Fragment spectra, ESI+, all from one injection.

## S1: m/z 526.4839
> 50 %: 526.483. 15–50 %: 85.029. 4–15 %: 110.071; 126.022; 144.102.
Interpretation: The ion is C32H64NO4+. Eluted at 17.3 min.
Peak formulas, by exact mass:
  85.029 C4H5O2+
  144.102 C7H14NO2+
  526.483 C32H64NO4+ (precursor)

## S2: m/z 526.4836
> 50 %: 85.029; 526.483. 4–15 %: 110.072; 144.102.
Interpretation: The ion is C32H64NO4+. Eluted at 17.3 min.
Peak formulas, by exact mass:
  85.029 C4H5O2+
  144.102 C7H14NO2+
  526.483 C32H64NO4+ (precursor)

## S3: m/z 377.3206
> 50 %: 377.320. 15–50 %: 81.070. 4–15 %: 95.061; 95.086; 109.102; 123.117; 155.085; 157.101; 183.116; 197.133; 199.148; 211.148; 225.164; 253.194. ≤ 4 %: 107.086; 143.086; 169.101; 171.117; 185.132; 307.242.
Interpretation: The ion is C28H41+. Eluted at 17.5 min.
Peak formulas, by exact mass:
  81.070 C6H9+
  95.086 C7H11+
  107.086 C8H11+
  109.102 C8H13+
  123.117 C9H15+
  143.086 C11H11+
  157.101 C12H13+
  169.101 C13H13+
  171.117 C13H15+
  185.132 C14H17+
  197.133 C15H17+
  199.148 C15H19+
  211.148 C16H19+
  225.164 C17H21+
  307.242 C23H31+ (loss of C5H10)
  377.320 C28H41+ (precursor)

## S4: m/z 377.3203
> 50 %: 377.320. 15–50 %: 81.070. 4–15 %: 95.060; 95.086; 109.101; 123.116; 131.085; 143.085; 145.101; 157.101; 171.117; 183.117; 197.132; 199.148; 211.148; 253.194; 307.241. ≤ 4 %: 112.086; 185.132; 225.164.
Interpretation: The ion is C28H41+. Eluted at 17.6 min.
Peak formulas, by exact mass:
  81.070 C6H9+
  95.086 C7H11+
  109.101 C8H13+
  131.085 C10H11+
  145.101 C11H13+
  157.101 C12H13+
  171.117 C13H15+
  183.117 C14H15+
  185.132 C14H17+
  211.148 C16H19+
  225.164 C17H21+
  377.320 C28H41+ (precursor)

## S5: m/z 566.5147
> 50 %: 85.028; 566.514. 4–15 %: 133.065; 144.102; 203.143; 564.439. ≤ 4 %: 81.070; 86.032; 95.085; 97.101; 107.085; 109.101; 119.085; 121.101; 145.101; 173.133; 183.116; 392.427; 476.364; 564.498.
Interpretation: Level 4: C35H68NO4+. Eluted at 17.8 min.
Peak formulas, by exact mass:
  85.028 C4H5O2+
  119.085 C9H11+
  133.065 C9H9O+
  203.143 C14H19O+
  566.514 C35H68NO4+ (precursor)

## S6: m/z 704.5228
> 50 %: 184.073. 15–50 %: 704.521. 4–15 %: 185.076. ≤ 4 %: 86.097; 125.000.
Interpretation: The ion is C38H75NO8P+. Class: Glycerophospholipids. Eluted at 17.8 min.
Peak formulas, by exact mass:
  184.073 C9H12O4+•
  704.521 C38H75NO8P+ (precursor)

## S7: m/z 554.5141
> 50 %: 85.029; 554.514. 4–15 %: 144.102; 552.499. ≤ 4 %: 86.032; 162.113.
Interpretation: The ion is C34H68NO4+. Eluted at 18.0 min.
Peak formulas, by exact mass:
  85.029 C4H5O2+
  144.102 C7H14NO2+
  554.514 C34H68NO4+ (precursor)

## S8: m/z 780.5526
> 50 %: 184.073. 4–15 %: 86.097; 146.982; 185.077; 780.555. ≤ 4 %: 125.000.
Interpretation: Likely formula C44H78NO8P ([M+H]+, ion C44H79NO8P+). Class: Glycerophospholipids. Eluted at 18.0 min.
Peak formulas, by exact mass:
  86.097 C5H12N+
  184.073 C5H15NO4P+
  780.555 C44H79NO8P+ (precursor)

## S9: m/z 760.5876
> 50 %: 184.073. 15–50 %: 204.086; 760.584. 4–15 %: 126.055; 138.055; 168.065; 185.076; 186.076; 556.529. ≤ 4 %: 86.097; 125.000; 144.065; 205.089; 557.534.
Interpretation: Fragments are those of a phosphatidylcholine. Mass fits PC 34:1, C42H82NO8P, as [M+H]+. Eluted at 18.0 min.
Peak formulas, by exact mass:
  126.055 C6H8NO2+
  138.055 C7H8NO2+
  168.065 C8H10NO3+
  184.073 C9H12O4+•
  204.086 C8H14NO5+
  556.529 C34H70NO4+
  760.584 C42H83NO8P+ (precursor)

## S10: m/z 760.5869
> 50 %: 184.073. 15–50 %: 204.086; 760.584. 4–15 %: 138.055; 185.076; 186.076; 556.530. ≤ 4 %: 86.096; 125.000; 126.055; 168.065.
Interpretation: Level 3: PC 34:1 | C42H82NO8P | [M+H]+. Eluted at 18.1 min.
Peak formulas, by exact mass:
  138.055 C7H8NO2+
  184.073 C5H15NO4P+
  204.086 C8H14NO5+
  556.530 C34H70NO4+
  760.584 C42H83NO8P+ (precursor)

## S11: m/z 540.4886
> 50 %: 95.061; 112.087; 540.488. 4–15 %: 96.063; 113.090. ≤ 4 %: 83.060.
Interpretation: The ion is C35H62N3O+. Eluted at 18.2 min.
Peak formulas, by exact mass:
  95.061 C5H7N2+
  112.087 C5H10N3+
  540.488 C35H62N3O+ (precursor)

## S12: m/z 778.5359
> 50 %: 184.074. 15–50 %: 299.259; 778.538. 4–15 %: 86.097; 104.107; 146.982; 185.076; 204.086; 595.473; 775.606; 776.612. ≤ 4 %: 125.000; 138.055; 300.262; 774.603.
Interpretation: Likely formula C44H76NO8P ([M+H]+, ion C44H77NO8P+). Eluted at 18.3 min.
Peak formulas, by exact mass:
  86.097 C5H12N+
  104.107 C5H14NO+
  184.074 C5H15NO4P+
  204.086 C8H14NO5+
  299.259 C18H35O3+
  778.538 C44H77NO8P+ (precursor)

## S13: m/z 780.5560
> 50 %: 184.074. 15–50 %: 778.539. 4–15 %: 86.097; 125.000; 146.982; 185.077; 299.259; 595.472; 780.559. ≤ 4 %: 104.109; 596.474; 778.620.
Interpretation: Likely formula C44H78NO8P ([M+H]+, ion C44H79NO8P+). Eluted at 18.4 min.
Peak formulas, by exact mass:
  86.097 C5H12N+
  125.000 C2H6O4P+
  184.074 C5H15NO4P+
  299.259 C18H35O3+
  780.559 C44H79NO8P+ (precursor)

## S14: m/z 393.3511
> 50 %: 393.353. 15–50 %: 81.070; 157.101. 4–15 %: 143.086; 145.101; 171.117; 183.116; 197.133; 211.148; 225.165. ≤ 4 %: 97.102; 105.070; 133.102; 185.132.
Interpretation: The ion is C29H45+. Eluted at 18.7 min.
Structure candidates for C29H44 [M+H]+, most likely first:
  CCC(CCC(C)C1CCC2C3=C(CCC21C)C1(C)CC=CC=C1C=C3)C(C)C, p=20%
  none of these, p=80%
Peak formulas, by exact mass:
  81.070 C6H9+
  97.102 C7H13+
  105.070 C8H9+
  133.102 C10H13+
  143.086 C11H11+
  145.101 C11H13+
  157.101 C12H13+
  171.117 C13H15+
  197.133 C15H17+
  211.148 C16H19+
  225.165 C17H21+
  393.353 C29H45+ (precursor)

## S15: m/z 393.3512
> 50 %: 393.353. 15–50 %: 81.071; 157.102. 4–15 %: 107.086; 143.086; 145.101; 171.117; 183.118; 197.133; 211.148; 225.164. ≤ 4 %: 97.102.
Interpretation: The ion is C29H45+. Eluted at 18.8 min.
Structure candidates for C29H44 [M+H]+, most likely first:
  CCC(CCC(C)C1CCC2C3=C(CCC21C)C1(C)CC=CC=C1C=C3)C(C)C, p=20%
  none of these, p=80%
Peak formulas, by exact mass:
  81.071 C6H9+
  97.102 C7H13+
  107.086 C8H11+
  143.086 C11H11+
  145.101 C11H13+
  157.102 C12H13+
  171.117 C13H15+
  183.118 C14H15+
  197.133 C15H17+
  211.148 C16H19+
  225.164 C17H21+
  393.353 C29H45+ (precursor)

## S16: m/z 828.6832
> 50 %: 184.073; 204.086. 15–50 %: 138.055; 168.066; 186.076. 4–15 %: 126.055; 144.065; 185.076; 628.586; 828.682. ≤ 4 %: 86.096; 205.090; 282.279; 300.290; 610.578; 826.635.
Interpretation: [M+H]+ of PC O-40:2, C48H94NO7P (rule-based lipid annotation). Sum composition; the individual chains are not resolved. Eluted at 24.8 min.
Peak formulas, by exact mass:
  126.055 C6H8NO2+
  138.055 C7H8NO2+
  144.065 C6H10NO3+
  168.066 C8H10NO3+
  184.073 C5H15NO4P+
  828.682 C48H95NO7P+ (precursor)

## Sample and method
Species: Verongula (sponge)
Preparation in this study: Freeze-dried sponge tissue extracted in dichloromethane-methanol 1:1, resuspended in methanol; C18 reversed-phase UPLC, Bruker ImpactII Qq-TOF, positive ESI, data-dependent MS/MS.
Setting: Florida Keys
Material: frozen sponge tissue
Extract: dichloromethane-methanol (1:1)
Method: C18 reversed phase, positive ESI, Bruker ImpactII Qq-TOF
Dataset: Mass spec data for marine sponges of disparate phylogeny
